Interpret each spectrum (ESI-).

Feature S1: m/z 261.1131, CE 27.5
97.0658   59 C6H9O- (C9H8O3 lost)
123.0452   47 C7H7O2- (C8H10O2 lost)
146.0373   68
147.0451   33
159.0453   91 C10H7O2- (C5H10O2 lost)
161.0609   57 C10H9O2- (C5H8O2 lost)
163.0400   43 C9H7O3- (C6H10O lost)
164.0480   97
174.0326   63
174.0686   109 C11H10O2-•
175.0762   101 C11H11O2- (C4H6O2 lost)
186.0686   38
188.0479   481 C11H8O3-•
189.0556   298 C11H9O3- (C4H8O lost)
203.0712   123 C12H11O3- (C3H6O lost)
204.0791   220 C12H12O3-•
214.0634   154 C13H10O3-•
217.0868   999 C13H13O3- (C2H4O lost)
218.0905   65
232.0739   72
243.1024   240 C15H15O3- (H2O lost)
261.1129   619 C15H17O4- precursor
Annotation: C15H17O4-; most likely C15H18O4 as [M-H]-. No structure assigned. Confidence 1.00.

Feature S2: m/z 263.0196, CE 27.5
59.0138   143
68.9981   141 C3HO2- (C9H6O5 lost)
93.0345   178
96.9931   76 C4HO3- (C8H6O4 lost)
117.0346   130 C8H5O- (C4H2O6 lost)
119.0502   149
121.0296   92
133.0296   166 C8H5O2- (C4H2O5 lost)
135.0452   34
145.0295   202 C9H5O2- (C3H2O5 lost)
147.0452   87 C9H7O2- (C3O5 lost)
149.0244   37
161.0244   999 C9H5O3- (C3H2O4 lost)
162.0279   33
163.0402   58 C9H7O3- (C3O4 lost)
173.0242   98
175.0400   67 C10H7O3- (C2O4 lost)
189.0194   40
190.0269   36
191.0351   286 C10H7O4- (C2O3 lost)
219.0297   389 C11H7O5- (CO2 lost)
263.0194   87 C12H7O7- precursor
Annotation: C12H7O7-; most likely C12H8O7 as [M-H]-. No structure assigned. Confidence 0.99.

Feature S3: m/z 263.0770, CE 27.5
59.0137   999 C2H3O2-
148.0528   21
Annotation: C10H15O8-; most likely C10H16O8 as [M-H]-. No structure assigned. Confidence 0.91.

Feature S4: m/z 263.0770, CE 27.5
59.0138   999 C2H3O2-
161.0245   55 C9H5O3- (CH10O5 lost)
219.0300   31
Annotation: C10H15O8-; most likely C10H16O8 as [M-H]-. No structure assigned. Confidence 0.96.

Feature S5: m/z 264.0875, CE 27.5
70.0297   206 C3H4NO- (C10H10O4 lost)
71.0138   53 C3H3O2- (C10H11NO3 lost)
91.0552   71 C7H7- (C6H7NO5 lost)
96.9932   66 C4HO3- (C9H13NO2 lost)
114.0197   999 C4H4NO3- (C9H10O2 lost)
117.0346   98 C8H5O- (C5H9NO4 lost)
134.0612   250 C8H8NO- (C5H6O4 lost)
144.0816   24
146.0459   46 C5H8NO4- (C8H6O lost)
146.0611   24
160.0764   34
188.0712   46 C11H10NO2- (C2H4O3 lost)
232.0613   160 C12H10NO4- (CH4O lost)
Annotation: C13H14NO5-; most likely C13H15NO5 as [M-H]-. No structure assigned. Confidence 1.00.
Candidates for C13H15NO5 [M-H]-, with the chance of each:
  4-methoxy-4-oxo-2-[(2-phenylacetyl)amino]butanoic acid, COC(=O)CC(NC(=O)Cc1ccccc1)C(=O)O (0.26)
  COC(=O)C(CC(=O)O)NC(=O)Cc1ccccc1 (in silico) (0.07)
  something else (0.67)

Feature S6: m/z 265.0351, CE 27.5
89.0397   64 C7H5- (C5H4O7 lost)
93.0345   25
117.0344   41 C8H5O- (C4H4O6 lost)
137.0242   21
145.0291   30
160.0168   62
161.0243   999 C9H5O3- (C3H4O4 lost)
162.0323   149 C9H6O3-•
189.0192   690
190.0218   25
207.0295   43 C10H7O5- (C2H2O2 lost)
221.0448   21
233.0085   156
Annotation: C12H9O7-; most likely C12H10O7 as [M-H]-. No structure assigned. Confidence 0.98.

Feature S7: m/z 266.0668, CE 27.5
59.0137   24
71.0138   92 C3H3O2- (C9H9NO4 lost)
88.0403   968 C3H6NO2- (C9H6O4 lost)
107.0502   27
114.0197   52 C4H4NO3- (C8H8O3 lost)
115.0036   197 C4H3O4- (C8H9NO2 lost)
119.0501   58 C8H7O- (C4H5NO5 lost)
123.0453   23
129.0349   57 C9H5O- (C3H7NO5 lost)
132.0302   999 C4H6NO4- (C8H6O2 lost)
133.0291   50 C8H5O2- (C4H7NO4 lost)
146.0372   29
147.0451   491 C9H7O2- (C3H5NO4 lost)
150.0561   55 C8H8NO2- (C4H4O4 lost)
151.0401   93 C8H7O3- (C4H5NO3 lost)
191.0351   70 C10H7O4- (C2H5NO2 lost)
222.0769   39
266.0668   366 C12H12NO6- precursor
Annotation: C12H12NO6-; most likely C12H13NO6 as [M-H]-. No structure assigned. Confidence 0.97.
Candidates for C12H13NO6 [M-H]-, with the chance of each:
  2-[[2-(4-hydroxyphenyl)acetyl]amino]butanedioic acid, O=C(O)CC(NC(=O)Cc1ccc(O)cc1)C(=O)O (in silico) (0.22)
  something else (0.78)

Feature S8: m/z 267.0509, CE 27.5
61.9883   26
119.0502   114 C8H7O- (C4H4O6 lost)
129.0347   130 C9H5O- (C3H6O6 lost)
130.0425   27
146.0372   41
147.0451   999 C9H7O2- (C3H4O5 lost)
148.0487   36
191.0349   129 C10H7O4- (C2H4O3 lost)
Annotation: C12H11O7-; most likely C12H12O7 as [M-H]-. No structure assigned. Confidence 0.84.

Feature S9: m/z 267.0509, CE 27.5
101.0396   25
119.0502   131 C8H7O- (C4H4O6 lost)
129.0347   138 C9H5O- (C3H6O6 lost)
130.0427   33
146.0376   41
147.0452   999 C9H7O2- (C3H4O5 lost)
148.0484   39
191.0350   118 C10H7O4- (C2H4O3 lost)
Annotation: C12H11O7-; most likely C12H12O7 as [M-H]-. No structure assigned. Confidence 0.84.

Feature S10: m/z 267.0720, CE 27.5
57.0345   25 C3H5O-
59.0138   344 C2H3O2-
71.0138   302 C3H3O2- (C6H12O7 lost)
72.9931   34 C2HO3- (C7H14O6 lost)
75.0087   101 C2H3O3- (C7H12O6 lost)
78.9591   48
85.0295   211 C4H5O2- (C5H10O7 lost)
87.0088   209 C3H3O3- (C6H12O6 lost)
89.0244   175 C3H5O3- (C6H10O6 lost)
95.0139   46 C5H3O2- (C4H12O7 lost)
99.0087   63 C4H3O3- (C5H12O6 lost)
101.0245   76 C4H5O3- (C5H10O6 lost)
103.0038   29 C3H3O4- (C6H12O5 lost)
113.0245   276 C5H5O3- (C4H10O6 lost)
117.0194   33 C4H5O4- (C5H10O5 lost)
119.0347   45 C4H7O4- (C5H8O5 lost)
132.0303   49
186.9660   25
191.0562   119 C7H11O6- (C2H4O3 lost)
206.9554   35
249.0607   36
267.0721   999 C9H15O9- precursor
Annotation: C9H15O9-; most likely C9H16O9 as [M-H]-. No structure assigned. Confidence 0.98.

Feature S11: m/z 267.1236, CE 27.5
57.0344   31
59.0138   999 C2H3O2-
71.0503   20
87.0088   31
96.9603   22
147.0453   50 C9H7O2- (C5H12O3 lost)
161.1332   36
207.1037   22
223.1338   540 C13H19O3- (CO2 lost)
224.1374   31
267.1258   54 C14H19O5- precursor
Annotation: C14H19O5-; most likely C14H20O5 as [M-H]-. No structure assigned. Confidence 0.98.

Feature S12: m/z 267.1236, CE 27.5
57.0345   34
59.0138   999 C2H3O2-
87.0090   22
147.0451   22
161.1338   22
207.1024   34
223.1339   525 C13H19O3- (CO2 lost)
224.1372   31
267.1237   62 C14H19O5- precursor
Annotation: C14H19O5-; most likely C14H20O5 as [M-H]-. No structure assigned. Confidence 0.98.

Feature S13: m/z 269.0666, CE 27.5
59.0137   50 C2H3O2-
87.0088   100 C3H3O3- (C9H10O4 lost)
96.9601   47
121.0296   33 C7H5O2- (C5H8O5 lost)
122.0373   118 C7H6O2-•
124.0166   38
136.0164   36
136.0534   22
137.0607   167 C8H9O2- (C4H4O5 lost)
148.0531   336 C9H8O2-•
149.0244   41 C8H5O3- (C4H8O4 lost)
164.0477   48 C9H8O3-•
165.0554   27 C9H9O3- (C3H4O4 lost)
177.0195   66 C9H5O4- (C3H8O3 lost)
179.0713   255 C10H11O3- (C2H2O4 lost)
192.0427   82 C10H8O4-•
207.0661   272 C11H11O4- (CH2O3 lost)
209.0454   476 C10H9O5- (C2H4O2 lost)
225.0766   38 C11H13O5- (CO2 lost)
237.0402   56 C11H9O6- (CH4O lost)
251.0569   23 C12H11O6- (H2O lost)
269.0664   999 C12H13O7- precursor
Annotation: Ion formula C12H13O7-; adduct and structure open. Confidence 1.00.

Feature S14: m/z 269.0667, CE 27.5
59.0137   23
87.0088   53 C3H3O3- (C9H10O4 lost)
96.9601   19
122.0373   64 C7H6O2-•
124.0166   17
136.0161   29
136.0525   16
137.0610   127 C8H9O2- (C4H4O5 lost)
148.0530   306 C9H8O2-•
149.0245   29
163.0759   16 C10H11O2- (C2H2O5 lost)
164.0480   44 C9H8O3-•
177.0189   29
179.0714   205 C10H11O3- (C2H2O4 lost)
192.0428   83 C10H8O4-•
207.0662   237 C11H11O4- (CH2O3 lost)
208.0685   15
209.0454   434 C10H9O5- (C2H4O2 lost)
225.0765   40 C11H13O5- (CO2 lost)
237.0403   32
251.0549   21
269.0665   999 C12H13O7- precursor
Annotation: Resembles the [M-H]- spectrum of Eucomic acid (O=C(O)CC(O)(Cc1ccc(O)cc1)C(=O)O, m/z 239.0561); the precursor differs by +CH2O. Formula C12H14O7, [M-H]-. The link is tentative.

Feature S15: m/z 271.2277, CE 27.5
59.0137   5 C2H3O2-
108.0214   7
225.2222   39 C15H29O- (CH2O2 lost)
253.2164   15
269.2115   7
271.2275   999 C16H31O3- precursor
Annotation: Ion formula C16H31O3-; adduct and structure open. Confidence 1.00.

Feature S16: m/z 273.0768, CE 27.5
71.0138   149 C3H3O2-
99.0088   276 C4H3O3- (C11H10O2 lost)
159.0451   118 C10H7O2- (C5H6O3 lost)
172.0529   74
173.0605   116 C11H9O2- (C4H4O3 lost)
187.0400   141 C11H7O3- (C4H6O2 lost)
187.0761   68 C12H11O2- (C3H2O3 lost)
191.0713   204 C11H11O3- (C4H2O2 lost)
199.0762   64 C13H11O2- (C2H2O3 lost)
200.0480   55
201.0556   640 C12H9O3- (C3H4O2 lost)
202.0626   99
215.0350   60 C12H7O4- (C3H6O lost)
215.0708   95 C13H11O3- (C2H2O2 lost)
216.0429   51
216.0780   53
227.0712   109 C14H11O3- (CH2O2 lost)
230.0582   999 C13H10O4-•
244.0374   61
245.0815   196 C14H13O4- (CO lost)
255.0663   73 C15H11O4- (H2O lost)
273.0766   564 C15H13O5- precursor
Annotation: Ion formula C15H13O5-; adduct and structure open. Confidence 1.00.

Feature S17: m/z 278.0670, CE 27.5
71.0138   36
88.0404   260 C3H6NO2- (C10H6O4 lost)
114.0196   34
115.0037   102 C4H3O4- (C9H9NO2 lost)
119.0503   111 C8H7O- (C5H5NO5 lost)
132.0302   999 C4H6NO4- (C9H6O2 lost)
133.0339   20
145.0292   22
163.0403   31
278.0670   78 C13H12NO6- precursor
Annotation: C13H12NO6-; most likely C13H13NO6 as [M-H]-. No structure assigned. Confidence 1.00.
Candidates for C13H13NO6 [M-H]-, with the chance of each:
  N-Coumaroyl-aspartic acid, O=C(O)CC(NC(=O)C=Cc1ccc(O)cc1)C(=O)O (0.48)
  something else (0.52)

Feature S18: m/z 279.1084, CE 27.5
58.0059   27
59.0138   999 C2H3O2-
71.0138   519 C3H3O2-
71.0502   63 C4H7O-
72.9931   40 C2HO3-
73.0294   25
83.0137   30
85.0295   114 C4H5O2- (C7H14O6 lost)
87.0088   26
89.0244   642 C3H5O3- (C8H14O5 lost)
95.0138   29
99.0452   44 C5H7O2- (C6H12O6 lost)
101.0244   324 C4H5O3- (C7H14O5 lost)
113.0245   188 C5H5O3- (C6H14O5 lost)
117.0558   369 C5H9O3- (C6H10O5 lost)
119.0350   281 C4H7O4- (C7H12O4 lost)
132.0301   32
143.0349   29
161.0454   26
179.0567   23
279.1085   928 C11H19O8- precursor
Annotation: C11H19O8-; most likely C11H20O8 as [M-H]-. No structure assigned. Confidence 0.98.

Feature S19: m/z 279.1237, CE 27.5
57.0345   112 C3H5O-
83.0501   33
97.0294   71 C5H5O2- (C10H14O3 lost)
109.0295   65 C6H5O2- (C9H14O3 lost)
109.0659   64 C7H9O- (C8H10O4 lost)
111.0453   38
119.0866   31
121.0659   53 C8H9O- (C7H10O4 lost)
122.0373   159 C7H6O2-•
124.0530   166 C7H8O2-•
125.0610   46 C7H9O2- (C8H10O3 lost)
137.0607   104 C8H9O2- (C7H10O3 lost)
139.0764   999 C8H11O2- (C7H8O3 lost)
140.0800   33
147.0812   42 C10H11O- (C5H8O4 lost)
168.0790   233 C9H12O3-•
171.0814   31
187.1126   194 C13H15O- (C2H4O4 lost)
190.1004   41
205.1231   389 C13H17O2- (C2H2O3 lost)
235.1339   57 C14H19O3- (CO2 lost)
279.1232   122 C15H19O5- precursor
Annotation: C15H19O5-; most likely C15H20O5 as [M-H]-. No structure assigned. Confidence 1.00.
Candidates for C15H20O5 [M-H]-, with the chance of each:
  Phaseic acid, CC(C=CC1(O)C2(C)COC1(C)CC(=O)C2)=CC(=O)O (0.27)
  CC(C=CC12OCC1(O)CC(=O)CC2(C)C)=CC(=O)O (0.04)
  something else (0.69)

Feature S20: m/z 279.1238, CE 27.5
57.0345   124 C3H5O-
97.0295   79 C5H5O2- (C10H14O3 lost)
109.0294   63 C6H5O2- (C9H14O3 lost)
109.0659   65 C7H9O- (C8H10O4 lost)
111.0452   47 C6H7O2- (C9H12O3 lost)
119.0503   56 C8H7O- (C7H12O4 lost)
121.0659   53 C8H9O- (C7H10O4 lost)
122.0374   164 C7H6O2-•
124.0530   197 C7H8O2-•
125.0612   53 C7H9O2- (C8H10O3 lost)
132.0304   37
133.0145   38
137.0608   125 C8H9O2- (C7H10O3 lost)
139.0765   999 C8H11O2- (C7H8O3 lost)
147.0816   46 C10H11O- (C5H8O4 lost)
163.0401   74 C9H7O3- (C6H12O2 lost)
168.0792   262 C9H12O3-•
187.1128   198 C13H15O- (C2H4O4 lost)
190.0998   52
205.1233   370 C13H17O2- (C2H2O3 lost)
235.1336   48 C14H19O3- (CO2 lost)
279.1227   128 C15H19O5- precursor
Annotation: C15H19O5-; most likely C15H20O5 as [M-H]-. No structure assigned. Confidence 0.99.
Candidates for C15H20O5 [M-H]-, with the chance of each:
  Phaseic acid, CC(C=CC1(O)C2(C)COC1(C)CC(=O)C2)=CC(=O)O (0.27)
  CC(C=CC12OCC1(O)CC(=O)CC2(C)C)=CC(=O)O (0.04)
  something else (0.69)

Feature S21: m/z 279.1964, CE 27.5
59.0136   64 C2H3O2-
107.0866   328 C8H11- (C9H16O3 lost)
125.0968   20
139.0760   37
171.1025   777 C9H15O3- (C8H12 lost)
172.1060   32
185.1176   31
217.1964   73 C16H25- (CH2O3 lost)
261.1857   999 C17H25O2- (H2O lost)
262.1894   82
279.1959   532 C17H27O3- precursor
Annotation: Ion formula C17H27O3-; adduct and structure open. Confidence 1.00.

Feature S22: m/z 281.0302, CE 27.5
59.0138   74 C2H3O2-
93.0347   25
109.0295   26
121.0660   26
131.0502   25
147.0451   47 C9H7O2- (C3H2O6 lost)
148.0531   85
149.0607   999 C9H9O2- (C3O6 lost)
150.0640   38
175.0400   39
193.0504   548 C10H9O4- (C2O4 lost)
194.0537   20
237.0402   100 C11H9O6- (CO2 lost)
281.0302   132 C12H9O8- precursor
Annotation: C12H9O8-; most likely C12H10O8 as [M-H]-. No structure assigned. Confidence 0.99.

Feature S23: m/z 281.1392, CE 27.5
59.0138   190 C2H3O2-
83.0502   26
105.0709   20
177.1283   61 C12H17O- (C3H4O4 lost)
195.1388   999 C12H19O2- (C3H2O3 lost)
196.1424   55
219.1392   27
237.1499   41 C14H21O3- (CO2 lost)
239.1285   34
281.1395   35 C15H21O5- precursor
Annotation: C15H21O5-; most likely C15H22O5 as [M-H]-. No structure assigned. Confidence 0.96.

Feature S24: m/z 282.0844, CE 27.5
59.0137   39
107.0363   43 C4H3N4- (C6H9NO5 lost)
108.0204   91 C4H2N3O- (C6H10N2O4 lost)
126.0309   35 C4H4N3O2- (C6H8N2O3 lost)
133.0155   303
150.0420   999 C5H4N5O- (C5H8O4 lost)
151.0466   21
282.0842   333 C10H12N5O5- precursor
Annotation: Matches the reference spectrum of Guanosine. Formula C10H13N5O5, ion [M-H]-, structure OCC1OC(n2cnc3c(O)nc(=N)[nH]c32)C(O)C1O.

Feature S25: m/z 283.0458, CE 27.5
59.0138   33
87.0087   91 C3H3O3- (C9H8O5 lost)
91.0553   325 C7H7- (C5H4O8 lost)
93.0343   32
117.0350   20
119.0502   999 C8H7O- (C4H4O7 lost)
120.0535   20
135.0450   35
137.0243   62 C7H5O3- (C5H6O5 lost)
150.0324   44
151.0764   27
162.0324   31
163.0400   313 C9H7O3- (C3H4O5 lost)
165.0558   43 C9H9O3- (C3H2O5 lost)
177.0556   30
195.0662   197 C10H11O4- (C2O4 lost)
283.0453   116 C12H11O8- precursor
Annotation: C12H11O8-; most likely C12H12O8 as [M-H]-. No structure assigned. Confidence 0.99.
